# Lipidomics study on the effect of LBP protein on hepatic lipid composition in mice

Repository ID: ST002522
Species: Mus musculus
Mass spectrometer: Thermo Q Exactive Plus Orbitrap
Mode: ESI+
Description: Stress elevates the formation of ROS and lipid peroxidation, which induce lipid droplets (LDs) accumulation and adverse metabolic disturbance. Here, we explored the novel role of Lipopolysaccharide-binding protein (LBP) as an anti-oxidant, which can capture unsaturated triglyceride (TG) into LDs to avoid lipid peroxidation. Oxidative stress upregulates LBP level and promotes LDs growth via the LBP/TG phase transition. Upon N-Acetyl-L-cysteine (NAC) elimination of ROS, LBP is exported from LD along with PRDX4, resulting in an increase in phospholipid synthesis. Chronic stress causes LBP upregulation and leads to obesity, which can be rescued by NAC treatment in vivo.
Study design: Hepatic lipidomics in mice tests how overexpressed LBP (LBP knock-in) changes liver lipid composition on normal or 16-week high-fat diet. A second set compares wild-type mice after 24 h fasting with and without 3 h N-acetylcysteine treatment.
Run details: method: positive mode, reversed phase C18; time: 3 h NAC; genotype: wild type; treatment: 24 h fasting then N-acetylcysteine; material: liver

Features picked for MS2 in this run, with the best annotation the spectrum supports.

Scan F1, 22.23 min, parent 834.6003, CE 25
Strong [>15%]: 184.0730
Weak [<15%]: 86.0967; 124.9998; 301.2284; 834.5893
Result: Fragments are those of a phosphatidylcholine. Mass fits PC 40:6, C48H84NO8P, as [M+H]+.
Assigned peaks: 184.0730 C5H15NO4P+

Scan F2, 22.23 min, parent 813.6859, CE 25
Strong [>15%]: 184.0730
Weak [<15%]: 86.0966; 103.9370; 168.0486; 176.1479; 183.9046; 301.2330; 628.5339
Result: Fragments are those of a sphingomyelin. Mass fits SM 42:2;O2, C47H93N2O6P, as [M+H]+. Sum composition; the individual chains are not resolved.
Assigned peaks: 184.0730 C5H15NO4P+; 86.0966 C5H12N+

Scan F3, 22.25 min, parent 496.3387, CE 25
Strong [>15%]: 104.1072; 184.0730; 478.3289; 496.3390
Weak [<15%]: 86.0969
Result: [M+H]+ of LPC 16:0, C24H50NO7P (rule-based lipid annotation). Branching and the place of the chain on the backbone are not determined.
Assigned peaks: 496.3390 C24H51NO7P+ precursor; 478.3289 C24H49NO6P+ (H2O lost); 184.0730 C5H15NO4P+; 104.1072 C5H14NO+; 86.0969 C5H12N+

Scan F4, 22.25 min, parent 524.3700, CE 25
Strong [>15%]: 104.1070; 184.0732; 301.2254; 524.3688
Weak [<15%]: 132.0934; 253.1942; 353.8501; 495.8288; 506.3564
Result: LPC 18:0, C26H54NO7P, [M+H]+; lysophosphatidylcholine by its class-specific fragments. Branching and the place of the chain on the backbone are not determined.
Assigned peaks: 524.3688 C26H55NO7P+ precursor; 253.1942 C12H30O3P+; 184.0732 C5H15NO4P+; 104.1070 C5H14NO+

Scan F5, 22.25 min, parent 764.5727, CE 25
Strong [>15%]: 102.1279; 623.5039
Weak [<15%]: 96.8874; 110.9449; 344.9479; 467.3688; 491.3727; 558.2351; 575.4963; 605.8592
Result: Unknown.

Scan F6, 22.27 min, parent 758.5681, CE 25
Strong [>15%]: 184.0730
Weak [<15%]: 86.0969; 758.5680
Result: phosphatidylcholine; PC 34:2; C42H80NO8P; [M+H]+.
Assigned peaks: 758.5680 C42H81NO8P+ precursor; 184.0730 C5H15NO4P+

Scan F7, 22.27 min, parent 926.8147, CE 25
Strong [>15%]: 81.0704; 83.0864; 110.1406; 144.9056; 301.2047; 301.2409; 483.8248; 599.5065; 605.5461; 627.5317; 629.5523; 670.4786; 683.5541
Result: The ion is C59H108NO6+. Estimated probability 1.00.
Assigned peaks: 629.5523 C41H73O4+; 599.5065 C39H67O4+; 301.2409 C20H31NO+•; 301.2047 C19H27NO2+•; 83.0864 C6H11+; 81.0704 C6H9+

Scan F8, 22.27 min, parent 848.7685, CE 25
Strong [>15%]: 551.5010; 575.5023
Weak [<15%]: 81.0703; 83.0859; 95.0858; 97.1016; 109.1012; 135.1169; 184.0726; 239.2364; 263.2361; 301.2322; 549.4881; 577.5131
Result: Level 3: TG 50:2 | C53H98O6 | [M+NH4]+.
Assigned peaks: 575.5023 C37H67O4+; 549.4881 C35H65O4+; 239.2364 C16H31O+; 109.1012 C8H13+; 95.0858 C7H11+; 83.0859 C6H11+; 81.0703 C6H9+

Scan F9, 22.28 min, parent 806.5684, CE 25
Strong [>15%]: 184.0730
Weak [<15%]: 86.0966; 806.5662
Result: Lipid PC 38:6 (C46H80NO8P, [M+H]+); chains and positions are not fixed. Estimated probability 0.97.
Assigned peaks: 806.5662 C46H81NO8P+ precursor; 184.0730 C5H15NO4P+; 86.0966 C5H12N+

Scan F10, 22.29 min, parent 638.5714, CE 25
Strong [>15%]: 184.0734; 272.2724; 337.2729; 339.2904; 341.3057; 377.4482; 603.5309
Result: Unknown.

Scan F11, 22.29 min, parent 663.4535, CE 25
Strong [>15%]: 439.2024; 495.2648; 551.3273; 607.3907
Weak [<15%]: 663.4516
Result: [M+H]+, C42H63O4P, c1(OP(=O)(Oc2ccc(C(C)(C)C)cc2C(C)(C)C)Oc2ccc(C(C)(C)C)cc2C(C)(C)C)ccc(C(C)(C)C)cc1C(C)(C)C, Tris(2,4-di-tert-butylphenyl)phosphate [level 2].
Assigned peaks: 663.4516 C42H64O4P+ precursor; 607.3907 C38H56O4P+ (C4H8 lost); 551.3273 C34H48O4P+; 495.2648 C30H40O4P+; 439.2024 C26H32O4P+

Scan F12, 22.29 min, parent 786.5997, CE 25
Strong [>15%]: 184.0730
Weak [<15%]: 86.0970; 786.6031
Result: Fragments are those of a phosphatidylcholine. Mass fits PC 36:2, C44H84NO8P, as [M+H]+.
Assigned peaks: 786.6031 C44H85NO8P+ precursor; 184.0730 C5H15NO4P+

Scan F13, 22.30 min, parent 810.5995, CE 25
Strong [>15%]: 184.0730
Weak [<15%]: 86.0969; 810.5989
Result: C46H85NO8P+; most likely C46H84NO8P as [M+H]+. No structure assigned. Estimated probability 1.00.
Assigned peaks: 810.5989 C46H85NO8P+ precursor; 184.0730 C5H15NO4P+

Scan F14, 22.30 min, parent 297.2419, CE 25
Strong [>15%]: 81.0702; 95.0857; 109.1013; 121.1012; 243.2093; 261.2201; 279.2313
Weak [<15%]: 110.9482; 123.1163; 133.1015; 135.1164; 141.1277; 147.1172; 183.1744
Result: The ion is C18H33O3+. Estimated probability 1.00.
Assigned peaks: 279.2313 C18H31O2+ (H2O lost); 183.1744 C12H23O+; 147.1172 C11H15+; 141.1277 C9H17O+; 135.1164 C10H15+; 133.1015 C10H13+; 123.1163 C9H15+; 121.1012 C9H13+; 109.1013 C8H13+; 95.0857 C7H11+; 81.0702 C6H9+

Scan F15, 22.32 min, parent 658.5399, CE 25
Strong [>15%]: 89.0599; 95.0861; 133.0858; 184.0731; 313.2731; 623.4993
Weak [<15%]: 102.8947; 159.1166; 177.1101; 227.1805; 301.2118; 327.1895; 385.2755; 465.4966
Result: C41H72NO5+; most likely C41H68O5 as [M+NH4]+. No structure assigned. Class: Glycerolipids. Estimated probability 0.93.
Assigned peaks: 385.2755 C25H37O3+; 313.2731 C19H37O3+; 227.1805 C17H23+; 184.0731 C9H12O4+•; 159.1166 C12H15+; 95.0861 C7H11+

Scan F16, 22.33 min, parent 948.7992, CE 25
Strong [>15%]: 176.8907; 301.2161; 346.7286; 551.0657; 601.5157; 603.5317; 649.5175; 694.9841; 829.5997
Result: The ion is C59H107NNaO6+. Another ion of the same compound would help confirm this. Estimated probability 0.98.
Assigned peaks: 649.5175 C41H70NaO4+; 603.5317 C37H72NaO4+; 601.5157 C37H70NaO4+; 301.2161 C20H29O2+

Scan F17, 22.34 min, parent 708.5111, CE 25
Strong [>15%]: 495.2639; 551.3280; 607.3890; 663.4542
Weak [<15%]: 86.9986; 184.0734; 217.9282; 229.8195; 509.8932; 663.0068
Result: No annotation.

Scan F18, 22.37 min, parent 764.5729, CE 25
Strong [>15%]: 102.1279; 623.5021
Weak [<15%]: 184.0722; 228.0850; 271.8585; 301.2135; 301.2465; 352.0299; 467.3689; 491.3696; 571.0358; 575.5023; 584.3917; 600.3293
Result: Unknown.

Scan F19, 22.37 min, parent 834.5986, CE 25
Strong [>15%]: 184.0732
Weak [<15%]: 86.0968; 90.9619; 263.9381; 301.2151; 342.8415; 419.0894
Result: Fragments are those of a phosphatidylcholine. Mass fits PC 40:6, C48H84NO8P, as [M+H]+.
Assigned peaks: 184.0732 C5H15NO4P+; 86.0968 C5H12N+

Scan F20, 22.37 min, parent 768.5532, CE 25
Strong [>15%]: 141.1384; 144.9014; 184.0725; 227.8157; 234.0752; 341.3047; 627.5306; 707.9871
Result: The ion is C43H79NO8P+. Estimated probability 0.99.
Assigned peaks: 341.3047 C21H41O3+; 234.0752 C5H17NO7P+; 184.0725 C9H12O4+•

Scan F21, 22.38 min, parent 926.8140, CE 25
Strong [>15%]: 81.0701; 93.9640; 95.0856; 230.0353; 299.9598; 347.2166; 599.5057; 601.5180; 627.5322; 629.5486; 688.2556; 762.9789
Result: Lipid: TG 56:5 (C59H104O6, [M+NH4]+).
Assigned peaks: 601.5180 C39H69O4+; 599.5057 C39H67O4+; 95.0856 C7H11+; 81.0701 C6H9+

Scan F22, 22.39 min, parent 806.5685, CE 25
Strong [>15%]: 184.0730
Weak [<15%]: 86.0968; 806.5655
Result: Lipid: PC 38:6 (C46H80NO8P, [M+H]+).
Assigned peaks: 806.5655 C46H81NO8P+ precursor; 184.0730 C5H15NO4P+; 86.0968 C5H12N+

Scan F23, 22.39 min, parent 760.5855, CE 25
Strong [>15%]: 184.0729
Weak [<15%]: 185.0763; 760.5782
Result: Level 3: PC 34:1 | C42H82NO8P | [M+H]+. Sum composition; the individual chains are not resolved.
Assigned peaks: 760.5782 C42H83NO8P+ precursor; 184.0729 C5H15NO4P+

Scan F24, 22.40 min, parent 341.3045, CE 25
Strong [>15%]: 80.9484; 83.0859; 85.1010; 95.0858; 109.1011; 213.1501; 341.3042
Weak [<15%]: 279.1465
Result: The ion is C21H41O3+. Possibly formed in the source. Estimated probability 0.92.
Assigned peaks: 341.3042 C21H41O3+ precursor; 109.1011 C8H13+; 95.0858 C7H11+; 85.1010 C6H13+; 83.0859 C6H11+

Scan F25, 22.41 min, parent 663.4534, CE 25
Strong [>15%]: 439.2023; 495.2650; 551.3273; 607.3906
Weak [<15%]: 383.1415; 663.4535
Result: Neutral formula C42H63O4P ([M+H]+); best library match Tris(2,4-di-tert-butylphenyl)phosphate, SMILES CC(C)(C)c1ccc(OP(=O)(Oc2ccc(C(C)(C)C)cc2C(C)(C)C)Oc2ccc(C(C)(C)C)cc2C(C)(C)C)c(C(C)(C)C)c1. Isomers are not excluded.
Assigned peaks: 663.4535 C42H64O4P+ precursor; 607.3906 C38H56O4P+ (C4H8 lost); 551.3273 C34H48O4P+; 495.2650 C30H40O4P+; 439.2023 C26H32O4P+; 383.1415 C22H24O4P+

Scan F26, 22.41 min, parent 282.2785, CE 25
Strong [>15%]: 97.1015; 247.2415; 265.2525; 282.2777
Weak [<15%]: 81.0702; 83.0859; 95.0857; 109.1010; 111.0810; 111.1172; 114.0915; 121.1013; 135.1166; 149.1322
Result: [M+H]+ of C18H35NO. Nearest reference: FA 18:1 amide; the fit is partial. The chain is known only by its carbons and double bonds.
Assigned peaks: 282.2777 C18H36NO+ precursor; 265.2525 C18H33O+ (NH3 lost); 247.2415 C18H31+ (H2O + NH3 lost); 149.1322 C11H17+; 135.1166 C10H15+; 114.0915 C6H12NO+; 111.1172 C8H15+; 97.1015 C7H13+; 95.0857 C7H11+; 83.0859 C6H11+

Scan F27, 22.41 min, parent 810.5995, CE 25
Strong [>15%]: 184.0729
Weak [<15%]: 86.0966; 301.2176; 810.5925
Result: Level 3: PC 38:4 | C46H84NO8P | [M+H]+.
Assigned peaks: 301.2176 C20H29O2+; 184.0729 C5H15NO4P+

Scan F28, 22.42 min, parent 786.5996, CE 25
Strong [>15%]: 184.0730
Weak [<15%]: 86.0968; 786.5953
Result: Lipid: PC 36:2 (C44H84NO8P, [M+H]+).
Assigned peaks: 786.5953 C44H85NO8P+ precursor; 184.0730 C5H15NO4P+

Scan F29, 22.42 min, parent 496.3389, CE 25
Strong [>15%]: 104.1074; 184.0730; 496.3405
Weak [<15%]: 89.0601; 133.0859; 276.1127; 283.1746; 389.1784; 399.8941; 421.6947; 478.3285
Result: Fragments are those of a lysophosphatidylcholine. Mass fits LPC 16:0, C24H50NO7P, as [M+H]+.
Assigned peaks: 496.3405 C24H51NO7P+ precursor; 478.3285 C24H49NO6P+ (H2O lost); 184.0730 C5H15NO4P+; 104.1074 C5H14NO+

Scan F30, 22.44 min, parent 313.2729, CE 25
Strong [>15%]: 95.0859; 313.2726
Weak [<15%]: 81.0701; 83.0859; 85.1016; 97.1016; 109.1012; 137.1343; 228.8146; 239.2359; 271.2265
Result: The ion is C19H37O3+. Estimated probability 1.00.
Assigned peaks: 313.2726 C19H37O3+ precursor; 271.2265 C16H31O3+ (C3H6 lost); 109.1012 C8H13+; 97.1016 C7H13+; 95.0859 C7H11+; 85.1016 C6H13+; 83.0859 C6H11+; 81.0701 C6H9+

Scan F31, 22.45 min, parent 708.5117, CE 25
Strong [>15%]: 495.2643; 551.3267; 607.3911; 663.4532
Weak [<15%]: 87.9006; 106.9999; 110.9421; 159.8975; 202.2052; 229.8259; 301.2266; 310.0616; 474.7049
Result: Unknown.

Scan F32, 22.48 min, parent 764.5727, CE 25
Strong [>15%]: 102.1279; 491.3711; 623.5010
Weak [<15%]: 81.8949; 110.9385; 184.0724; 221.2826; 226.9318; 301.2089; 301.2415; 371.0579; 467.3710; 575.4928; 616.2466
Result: Unassigned.

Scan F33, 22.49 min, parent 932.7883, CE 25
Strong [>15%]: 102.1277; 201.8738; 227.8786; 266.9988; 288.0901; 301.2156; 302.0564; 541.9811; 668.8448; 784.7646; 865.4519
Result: Unassigned.
